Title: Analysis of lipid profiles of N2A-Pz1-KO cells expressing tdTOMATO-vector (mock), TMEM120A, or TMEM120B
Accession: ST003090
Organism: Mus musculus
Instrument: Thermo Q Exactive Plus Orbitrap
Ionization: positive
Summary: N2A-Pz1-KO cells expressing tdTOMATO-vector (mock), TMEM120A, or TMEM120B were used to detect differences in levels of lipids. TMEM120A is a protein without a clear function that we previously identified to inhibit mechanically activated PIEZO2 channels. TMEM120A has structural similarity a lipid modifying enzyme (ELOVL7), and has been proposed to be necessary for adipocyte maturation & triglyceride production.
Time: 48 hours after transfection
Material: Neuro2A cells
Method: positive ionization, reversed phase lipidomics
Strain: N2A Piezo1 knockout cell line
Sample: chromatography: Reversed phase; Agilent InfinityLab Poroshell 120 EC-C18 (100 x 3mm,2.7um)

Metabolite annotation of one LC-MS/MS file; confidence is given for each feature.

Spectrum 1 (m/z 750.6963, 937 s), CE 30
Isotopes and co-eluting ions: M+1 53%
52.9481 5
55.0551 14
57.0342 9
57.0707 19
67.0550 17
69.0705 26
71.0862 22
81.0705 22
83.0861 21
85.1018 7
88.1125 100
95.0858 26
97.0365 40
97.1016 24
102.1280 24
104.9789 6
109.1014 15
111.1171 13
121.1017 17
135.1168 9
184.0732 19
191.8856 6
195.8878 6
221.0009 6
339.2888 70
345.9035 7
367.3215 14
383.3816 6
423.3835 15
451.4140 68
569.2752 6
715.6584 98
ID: Composition C47H92NO5+; not identified further. Class: Glycerolipids. (p = 0.98).
Peak formulas, by exact mass: 55.0551 C4H7+ | 57.0342 C3H5O+ | 57.0707 C4H9+ | 67.0550 C5H7+ | 69.0705 C5H9+ | 71.0862 C5H11+ | 81.0705 C6H9+ | 83.0861 C6H11+ | 85.1018 C6H13+ | 95.0858 C7H11+ | 97.1016 C7H13+ | 109.1014 C8H13+ | 111.1171 C8H15+ | 121.1017 C9H13+ | 135.1168 C10H15+ | 184.0732 C9H12O4+• | 367.3215 C23H43O3+ | 423.3835 C27H51O3+

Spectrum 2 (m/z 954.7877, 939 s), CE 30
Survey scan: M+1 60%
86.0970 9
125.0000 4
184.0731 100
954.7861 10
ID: [M+H]+ of PC 48:2, C56H108NO8P. (p = 1.00).
Peak formulas, by exact mass: 86.0970 C5H12N+ | 125.0000 C2H6O4P+ | 184.0731 C5H15NO4P+ | 954.7861 C56H109NO8P+ (precursor)

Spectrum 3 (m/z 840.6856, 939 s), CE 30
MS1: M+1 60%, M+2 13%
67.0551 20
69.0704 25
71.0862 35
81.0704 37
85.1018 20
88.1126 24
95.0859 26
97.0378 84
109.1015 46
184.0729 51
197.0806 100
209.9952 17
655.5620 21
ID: Precursor ion composition C49H95NO7P+; no structure assigned.
Peak formulas, by exact mass: 67.0551 C5H7+ | 69.0704 C5H9+ | 71.0862 C5H11+ | 81.0704 C6H9+ | 85.1018 C6H13+ | 88.1126 C5H14N+ | 95.0859 C7H11+ | 109.1015 C8H13+ | 184.0729 C5H15NO4P+ | 197.0806 C10H13O4+ | 209.9952 C8H5NO4P+

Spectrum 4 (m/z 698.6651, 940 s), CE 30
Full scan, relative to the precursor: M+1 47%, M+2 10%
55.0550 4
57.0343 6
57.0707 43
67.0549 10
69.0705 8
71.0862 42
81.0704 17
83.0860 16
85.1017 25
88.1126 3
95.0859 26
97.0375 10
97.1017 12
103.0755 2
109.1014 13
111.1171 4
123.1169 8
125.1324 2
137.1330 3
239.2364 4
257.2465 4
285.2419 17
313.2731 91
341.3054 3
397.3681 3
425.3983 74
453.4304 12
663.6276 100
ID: DG 16:0_24:0, C43H84O5, [M+NH4]+; diacylglycerol by its class-specific fragments.
Peak formulas, by exact mass: 57.0343 C3H5O+ | 57.0707 C4H9+ | 67.0549 C5H7+ | 69.0705 C5H9+ | 71.0862 C5H11+ | 81.0704 C6H9+ | 83.0860 C6H11+ | 85.1017 C6H13+ | 95.0859 C7H11+ | 97.1017 C7H13+ | 109.1014 C8H13+ | 123.1169 C9H15+ | 453.4304 C29H57O3+

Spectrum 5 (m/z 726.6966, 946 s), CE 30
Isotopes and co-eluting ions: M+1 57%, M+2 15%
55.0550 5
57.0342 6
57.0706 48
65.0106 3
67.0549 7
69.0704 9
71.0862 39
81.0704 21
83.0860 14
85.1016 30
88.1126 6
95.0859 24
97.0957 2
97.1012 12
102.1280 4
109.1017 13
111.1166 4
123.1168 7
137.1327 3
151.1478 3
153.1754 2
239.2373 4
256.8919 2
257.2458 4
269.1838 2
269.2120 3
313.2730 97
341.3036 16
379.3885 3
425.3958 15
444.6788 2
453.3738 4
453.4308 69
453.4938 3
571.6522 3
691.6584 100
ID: diacylglycerol; DG 16:0_26:0; C45H88O5; [M+NH4]+. Branching and the place of the chain on the backbone are not determined.
Peak formulas, by exact mass: 55.0550 C4H7+ | 57.0342 C3H5O+ | 57.0706 C4H9+ | 67.0549 C5H7+ | 69.0704 C5H9+ | 71.0862 C5H11+ | 81.0704 C6H9+ | 83.0860 C6H11+ | 85.1016 C6H13+ | 88.1126 C5H14N+ | 95.0859 C7H11+ | 97.1012 C7H13+ | 109.1017 C8H13+ | 111.1166 C8H15+ | 123.1168 C9H15+ | 453.4308 C29H57O3+

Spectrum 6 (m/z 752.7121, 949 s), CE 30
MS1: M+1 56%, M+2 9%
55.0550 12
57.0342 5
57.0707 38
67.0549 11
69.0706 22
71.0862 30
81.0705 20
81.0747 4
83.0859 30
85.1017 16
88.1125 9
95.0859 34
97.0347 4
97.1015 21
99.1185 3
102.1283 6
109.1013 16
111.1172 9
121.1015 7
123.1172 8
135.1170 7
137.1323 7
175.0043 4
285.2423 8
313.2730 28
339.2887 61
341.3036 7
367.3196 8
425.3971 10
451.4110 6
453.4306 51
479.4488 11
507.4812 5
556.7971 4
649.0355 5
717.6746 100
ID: DG 18:1_26:0, C47H90O5, [M+NH4]+; diacylglycerol by its class-specific fragments.
Peak formulas, by exact mass: 55.0550 C4H7+ | 57.0342 C3H5O+ | 57.0707 C4H9+ | 67.0549 C5H7+ | 69.0706 C5H9+ | 71.0862 C5H11+ | 81.0705 C6H9+ | 83.0859 C6H11+ | 85.1017 C6H13+ | 88.1125 C5H14N+ | 95.0859 C7H11+ | 97.1015 C7H13+ | 102.1283 C6H16N+ | 109.1013 C8H13+ | 111.1172 C8H15+ | 121.1015 C9H13+ | 123.1172 C9H15+ | 135.1170 C10H15+ | 137.1323 C10H17+ | 285.2423 C17H33O3+ | 453.4306 C29H57O3+

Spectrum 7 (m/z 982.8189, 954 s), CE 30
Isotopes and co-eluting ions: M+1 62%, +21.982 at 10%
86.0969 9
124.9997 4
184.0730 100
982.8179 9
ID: [M+H]+ of PC 50:2, C58H112NO8P. (p = 1.00).
Peak formulas, by exact mass: 86.0969 C5H12N+ | 124.9997 C2H6O4P+ | 184.0730 C5H15NO4P+ | 982.8179 C58H113NO8P+ (precursor)

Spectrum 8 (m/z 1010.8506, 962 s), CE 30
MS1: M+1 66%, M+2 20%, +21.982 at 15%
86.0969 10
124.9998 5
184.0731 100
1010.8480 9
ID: [M+H]+ of PC 52:2, C60H116NO8P. (p = 0.99).
Peak formulas, by exact mass: 86.0969 C5H12N+ | 124.9998 C2H6O4P+ | 184.0731 C5H15NO4P+ | 1010.8480 C60H117NO8P+ (precursor)

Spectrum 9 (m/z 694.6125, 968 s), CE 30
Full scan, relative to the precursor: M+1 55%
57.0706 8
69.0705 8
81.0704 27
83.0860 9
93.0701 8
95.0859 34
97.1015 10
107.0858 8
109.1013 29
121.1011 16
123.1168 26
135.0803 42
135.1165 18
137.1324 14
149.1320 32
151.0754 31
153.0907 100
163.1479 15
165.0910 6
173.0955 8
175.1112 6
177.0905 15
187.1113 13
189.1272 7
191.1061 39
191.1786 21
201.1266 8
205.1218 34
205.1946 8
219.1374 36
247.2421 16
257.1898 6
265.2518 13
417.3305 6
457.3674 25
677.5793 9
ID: C46H80NO3+; most likely C46H76O3 as [M+NH4]+. No structure assigned. Class: Prenol lipids. (p = 0.92).
Ranked candidates for C46H76O3 [M+NH4]+: CCCCCCCCCCCCCCCCCC(=O)Oc1cc2c(c(C)c1C)OC(C)(CCC=C(C)CCC=C(C)CCC=C(C)C)CC2 (in silico) (11%) | none of these (89%)
Peak formulas, by exact mass: 57.0706 C4H9+ | 69.0705 C5H9+ | 81.0704 C6H9+ | 83.0860 C6H11+ | 93.0701 C7H9+ | 95.0859 C7H11+ | 97.1015 C7H13+ | 107.0858 C8H11+ | 109.1013 C8H13+ | 121.1011 C9H13+ | 123.1168 C9H15+ | 135.0803 C9H11O+ | 135.1165 C10H15+ | 137.1324 C10H17+ | 149.1320 C11H17+ | 151.0754 C9H11O2+ | 153.0907 C9H13O2+ | 163.1479 C12H19+ | 165.0910 C10H13O2+ | 175.1112 C12H15O+ | 177.0905 C11H13O2+ | 187.1113 C13H15O+ | 189.1272 C13H17O+ | 191.1061 C12H15O2+ | 205.1946 C15H25+ | 247.2421 C18H31+ | 257.1898 C18H25O+ | 457.3674 C30H49O3+

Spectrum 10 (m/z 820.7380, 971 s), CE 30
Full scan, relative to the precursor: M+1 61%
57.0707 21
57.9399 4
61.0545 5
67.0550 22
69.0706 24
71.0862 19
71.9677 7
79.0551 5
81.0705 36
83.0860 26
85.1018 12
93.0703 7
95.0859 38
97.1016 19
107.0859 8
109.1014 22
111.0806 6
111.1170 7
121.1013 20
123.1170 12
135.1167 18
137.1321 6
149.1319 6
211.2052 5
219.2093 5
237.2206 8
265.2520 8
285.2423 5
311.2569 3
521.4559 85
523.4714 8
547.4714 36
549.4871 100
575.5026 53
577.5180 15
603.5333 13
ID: Level 3: TG 48:2 | C51H94O6 | [M+NH4]+. Only the total of carbons and double bonds is known.
Peak formulas, by exact mass: 57.0707 C4H9+ | 67.0550 C5H7+ | 69.0706 C5H9+ | 71.0862 C5H11+ | 79.0551 C6H7+ | 81.0705 C6H9+ | 83.0860 C6H11+ | 85.1018 C6H13+ | 93.0703 C7H9+ | 95.0859 C7H11+ | 97.1016 C7H13+ | 107.0859 C8H11+ | 109.1014 C8H13+ | 111.0806 C7H11O+ | 111.1170 C8H15+ | 121.1013 C9H13+ | 123.1170 C9H15+ | 135.1167 C10H15+ | 137.1321 C10H17+ | 149.1319 C11H17+ | 211.2052 C14H27O+ | 285.2423 C17H33O3+

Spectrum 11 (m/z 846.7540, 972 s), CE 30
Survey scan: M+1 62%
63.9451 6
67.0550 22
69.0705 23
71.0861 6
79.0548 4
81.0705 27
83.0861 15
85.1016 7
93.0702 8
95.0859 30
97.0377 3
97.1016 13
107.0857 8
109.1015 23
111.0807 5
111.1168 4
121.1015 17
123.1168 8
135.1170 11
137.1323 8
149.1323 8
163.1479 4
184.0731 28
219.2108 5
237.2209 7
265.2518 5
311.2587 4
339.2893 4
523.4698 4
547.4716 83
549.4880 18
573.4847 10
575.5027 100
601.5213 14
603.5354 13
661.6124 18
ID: [M+NH4]+ of TG 50:3, C53H96O6 (rule-based lipid annotation). Only the total of carbons and double bonds is known.
Peak formulas, by exact mass: 67.0550 C5H7+ | 69.0705 C5H9+ | 71.0861 C5H11+ | 81.0705 C6H9+ | 83.0861 C6H11+ | 85.1016 C6H13+ | 93.0702 C7H9+ | 95.0859 C7H11+ | 97.1016 C7H13+ | 107.0857 C8H11+ | 109.1015 C8H13+ | 111.0807 C7H11O+ | 111.1168 C8H15+ | 121.1015 C9H13+ | 123.1168 C9H15+ | 135.1170 C10H15+ | 137.1323 C10H17+ | 149.1323 C11H17+ | 219.2108 C16H27+ | 237.2209 C16H29O+ | 311.2587 C19H35O3+ | 549.4880 C35H65O4+ | 601.5213 C39H69O4+ | 603.5354 C39H71O4+

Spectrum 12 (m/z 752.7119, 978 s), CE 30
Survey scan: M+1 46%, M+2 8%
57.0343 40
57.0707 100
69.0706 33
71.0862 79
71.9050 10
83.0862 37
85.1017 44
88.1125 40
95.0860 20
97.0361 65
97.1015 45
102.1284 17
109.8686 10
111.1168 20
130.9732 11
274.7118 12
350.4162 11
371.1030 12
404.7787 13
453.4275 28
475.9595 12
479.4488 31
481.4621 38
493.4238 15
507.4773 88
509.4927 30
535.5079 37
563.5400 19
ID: Composition C47H94NO5+; not identified further. Class: Glycerolipids. (p = 0.93).
Peak formulas, by exact mass: 57.0343 C3H5O+ | 57.0707 C4H9+ | 69.0706 C5H9+ | 71.0862 C5H11+ | 83.0862 C6H11+ | 85.1017 C6H13+ | 95.0860 C7H11+ | 97.1015 C7H13+ | 111.1168 C8H15+ | 481.4621 C31H61O3+ | 507.4773 C33H63O3+ | 509.4927 C33H65O3+ | 563.5400 C37H71O3+ (C10H23NO2 lost)

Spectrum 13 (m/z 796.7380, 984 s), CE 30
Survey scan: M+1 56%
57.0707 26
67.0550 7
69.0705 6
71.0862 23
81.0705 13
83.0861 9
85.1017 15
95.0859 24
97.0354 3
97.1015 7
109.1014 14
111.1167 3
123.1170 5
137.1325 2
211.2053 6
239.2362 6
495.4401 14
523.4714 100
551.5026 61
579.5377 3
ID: triacylglycerol; TG 46:0; C49H94O6; [M+NH4]+. Sum composition; the individual chains are not resolved.
Peak formulas, by exact mass: 57.0707 C4H9+ | 67.0550 C5H7+ | 69.0705 C5H9+ | 71.0862 C5H11+ | 81.0705 C6H9+ | 83.0861 C6H11+ | 85.1017 C6H13+ | 95.0859 C7H11+ | 97.1015 C7H13+ | 109.1014 C8H13+ | 123.1170 C9H15+ | 211.2053 C14H27O+

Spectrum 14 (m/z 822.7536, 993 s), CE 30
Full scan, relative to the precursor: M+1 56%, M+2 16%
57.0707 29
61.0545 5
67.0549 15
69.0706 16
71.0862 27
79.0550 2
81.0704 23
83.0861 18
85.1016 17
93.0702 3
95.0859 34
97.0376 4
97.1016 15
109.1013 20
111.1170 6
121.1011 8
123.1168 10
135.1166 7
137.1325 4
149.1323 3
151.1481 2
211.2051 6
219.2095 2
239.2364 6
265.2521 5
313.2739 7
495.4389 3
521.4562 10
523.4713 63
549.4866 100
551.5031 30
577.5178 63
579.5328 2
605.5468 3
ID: Lipid: TG 48:1 (C51H96O6, [M+NH4]+).
Peak formulas, by exact mass: 57.0707 C4H9+ | 67.0549 C5H7+ | 69.0706 C5H9+ | 71.0862 C5H11+ | 81.0704 C6H9+ | 83.0861 C6H11+ | 85.1016 C6H13+ | 95.0859 C7H11+ | 97.1016 C7H13+ | 109.1013 C8H13+ | 111.1170 C8H15+ | 121.1011 C9H13+ | 123.1168 C9H15+ | 135.1166 C10H15+ | 137.1325 C10H17+ | 313.2739 C19H37O3+ | 521.4562 C33H61O4+ | 551.5031 C35H67O4+

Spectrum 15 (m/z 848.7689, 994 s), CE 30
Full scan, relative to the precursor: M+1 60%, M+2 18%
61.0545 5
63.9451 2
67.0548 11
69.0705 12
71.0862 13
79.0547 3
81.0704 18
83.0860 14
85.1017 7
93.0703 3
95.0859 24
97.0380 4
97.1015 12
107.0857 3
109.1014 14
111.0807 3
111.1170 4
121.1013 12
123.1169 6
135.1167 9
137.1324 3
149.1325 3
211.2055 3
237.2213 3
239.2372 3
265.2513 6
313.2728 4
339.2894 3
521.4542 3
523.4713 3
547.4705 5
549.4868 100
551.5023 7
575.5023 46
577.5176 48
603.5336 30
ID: Level 3: TG 50:2 | C53H98O6 | [M+NH4]+. Only the total of carbons and double bonds is known.
Peak formulas, by exact mass: 67.0548 C5H7+ | 69.0705 C5H9+ | 71.0862 C5H11+ | 81.0704 C6H9+ | 83.0860 C6H11+ | 85.1017 C6H13+ | 95.0859 C7H11+ | 97.1015 C7H13+ | 109.1014 C8H13+ | 111.1170 C8H15+ | 121.1013 C9H13+ | 123.1169 C9H15+ | 135.1167 C10H15+

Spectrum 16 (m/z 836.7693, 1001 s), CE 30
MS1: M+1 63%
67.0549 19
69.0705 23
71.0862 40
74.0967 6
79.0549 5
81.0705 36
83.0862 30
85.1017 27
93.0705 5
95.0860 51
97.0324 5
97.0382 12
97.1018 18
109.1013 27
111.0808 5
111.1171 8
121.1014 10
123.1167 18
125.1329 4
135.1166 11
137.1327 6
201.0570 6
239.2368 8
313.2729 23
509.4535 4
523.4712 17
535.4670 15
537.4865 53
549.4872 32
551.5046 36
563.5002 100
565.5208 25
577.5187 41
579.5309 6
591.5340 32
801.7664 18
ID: triacylglycerol; TG 49:1; C52H98O6; [M+NH4]+.
Peak formulas, by exact mass: 67.0549 C5H7+ | 69.0705 C5H9+ | 71.0862 C5H11+ | 74.0967 C4H12N+ | 79.0549 C6H7+ | 81.0705 C6H9+ | 83.0862 C6H11+ | 85.1017 C6H13+ | 93.0705 C7H9+ | 95.0860 C7H11+ | 97.1018 C7H13+ | 109.1013 C8H13+ | 111.0808 C7H11O+ | 111.1171 C8H15+ | 121.1014 C9H13+ | 123.1167 C9H15+ | 135.1166 C10H15+ | 137.1327 C10H17+ | 239.2368 C16H31O+ | 551.5046 C35H67O4+ | 565.5208 C36H69O4+

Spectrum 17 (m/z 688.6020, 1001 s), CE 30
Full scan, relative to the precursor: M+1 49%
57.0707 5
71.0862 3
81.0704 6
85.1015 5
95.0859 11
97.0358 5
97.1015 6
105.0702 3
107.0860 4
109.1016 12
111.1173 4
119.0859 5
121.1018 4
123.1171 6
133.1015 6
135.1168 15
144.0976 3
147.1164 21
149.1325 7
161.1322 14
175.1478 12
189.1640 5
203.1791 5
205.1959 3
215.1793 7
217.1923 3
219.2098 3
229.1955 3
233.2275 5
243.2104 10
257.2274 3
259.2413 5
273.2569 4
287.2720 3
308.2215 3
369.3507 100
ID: Lipid: CE 20:5 (C47H74O2, [M+NH4]+). Double-bond position and branching are not determined.
Peak formulas, by exact mass: 57.0707 C4H9+ | 81.0704 C6H9+ | 85.1015 C6H13+ | 95.0859 C7H11+ | 97.1015 C7H13+ | 109.1016 C8H13+ | 111.1173 C8H15+ | 119.0859 C9H11+ | 123.1171 C9H15+ | 133.1015 C10H13+ | 135.1168 C10H15+ | 147.1164 C11H15+ | 149.1325 C11H17+ | 161.1322 C12H17+ | 175.1478 C13H19+ | 189.1640 C14H21+ | 203.1791 C15H23+ | 215.1793 C16H23+ | 233.2275 C17H29+ | 243.2104 C18H27+

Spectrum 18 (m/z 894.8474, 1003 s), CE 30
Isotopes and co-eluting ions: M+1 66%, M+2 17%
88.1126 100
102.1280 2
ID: Composition C56H112NO6+; not identified further. Class: Glycerolipids. (p = 0.92)
